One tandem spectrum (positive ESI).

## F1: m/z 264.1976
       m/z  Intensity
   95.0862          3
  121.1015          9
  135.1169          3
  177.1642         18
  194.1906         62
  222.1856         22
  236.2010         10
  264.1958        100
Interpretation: Likely formula C16H25NO2 ([M+H]+, ion C16H26NO2+). Eluted at 4004 s.
Annotated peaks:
  95.0862 = C7H11+
  121.1015 = C9H13+
  135.1169 = C10H15+
  177.1642 = C13H21+ (C3H5NO2 lost)
  194.1906 = C13H24N+ (C3H2O2 lost)
  222.1856 = C14H24NO+ (C2H2O lost)
  236.2010 = C15H26NO+ (CO lost)
  264.1958 = C16H26NO2+ (precursor)

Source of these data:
Species: Streptomyces coelicolor
Acquired on: Diones UltiMate 3000
Preparation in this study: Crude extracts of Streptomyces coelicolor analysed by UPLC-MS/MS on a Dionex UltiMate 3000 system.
Dataset: Streptomyces data August 2019
Tags: Streptomyces
